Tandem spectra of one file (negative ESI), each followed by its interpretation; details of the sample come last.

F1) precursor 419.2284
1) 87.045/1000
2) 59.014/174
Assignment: The ion is C20H35O9-. Estimated probability 0.97. CE 27.5.

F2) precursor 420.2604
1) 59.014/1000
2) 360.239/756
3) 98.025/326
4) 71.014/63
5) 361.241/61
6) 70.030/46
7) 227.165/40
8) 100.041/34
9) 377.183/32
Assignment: The ion is C20H38NO8-. Class: Pyrrolidines. Estimated probability 0.99. CE 27.5.

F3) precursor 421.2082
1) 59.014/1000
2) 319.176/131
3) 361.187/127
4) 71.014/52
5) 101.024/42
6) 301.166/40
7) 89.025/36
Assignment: The ion is C19H33O10-. Estimated probability 0.99. CE 27.5.

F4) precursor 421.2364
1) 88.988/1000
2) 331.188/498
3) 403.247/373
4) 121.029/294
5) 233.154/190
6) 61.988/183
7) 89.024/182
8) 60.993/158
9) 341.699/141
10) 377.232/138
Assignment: No annotation. CE 27.5.

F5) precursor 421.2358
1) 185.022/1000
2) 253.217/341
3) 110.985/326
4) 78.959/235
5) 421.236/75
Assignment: Likely formula C20H39O7P ([M-H]-, ion C20H38O7P-). Class: Glycerophospholipids. Estimated probability 0.93. CE 27.5.
Ranked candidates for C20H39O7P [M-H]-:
  17% CCCCCCC=CCCCCCCCC(=O)OCC(O)COP(=O)(O)OC (in silico)
  83% other

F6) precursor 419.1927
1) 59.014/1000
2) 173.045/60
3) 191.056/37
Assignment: Fragment formulas: 173.045 C7H9O5-, 59.014 C2H3O2-. The ion is C19H31O10-. Estimated probability 1.00. CE 27.5.

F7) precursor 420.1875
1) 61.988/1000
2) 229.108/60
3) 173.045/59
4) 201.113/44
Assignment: Not annotated. CE 27.5.

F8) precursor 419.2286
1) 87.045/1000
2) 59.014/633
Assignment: Peaks explained: 87.045 C4H7O2-, 59.014 C2H3O2-. The ion is C20H35O9-. Estimated probability 0.97. CE 27.5.

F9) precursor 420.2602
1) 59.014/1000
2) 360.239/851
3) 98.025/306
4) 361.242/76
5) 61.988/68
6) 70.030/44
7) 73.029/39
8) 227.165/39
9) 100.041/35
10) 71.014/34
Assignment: The ion is C20H38NO8-. Class: Pyrrolidines. Estimated probability 0.99. CE 27.5.

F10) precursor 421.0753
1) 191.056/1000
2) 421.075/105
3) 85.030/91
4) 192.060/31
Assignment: Unknown. CE 27.5.

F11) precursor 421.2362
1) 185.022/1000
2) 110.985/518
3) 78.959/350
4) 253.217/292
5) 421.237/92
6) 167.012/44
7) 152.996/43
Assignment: Likely formula C20H39O7P ([M-H]-, ion C20H38O7P-). Class: Glycerophospholipids. Estimated probability 0.93. CE 27.5.
Ranked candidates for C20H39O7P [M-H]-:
  17% CCCCCCC=CCCCCCCCC(=O)OCC(O)COP(=O)(O)OC (in silico)
  83% other

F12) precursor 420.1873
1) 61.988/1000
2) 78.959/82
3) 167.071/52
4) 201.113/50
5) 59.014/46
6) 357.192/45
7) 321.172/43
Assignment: Not annotated. CE 27.5.

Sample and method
Study organism: Broussonetia papyrifera
Mass spectrometer: Q Exactive
Dataset: Reference metabolome of Broussonetia papyrifera, several tissues, redundant spectra removed
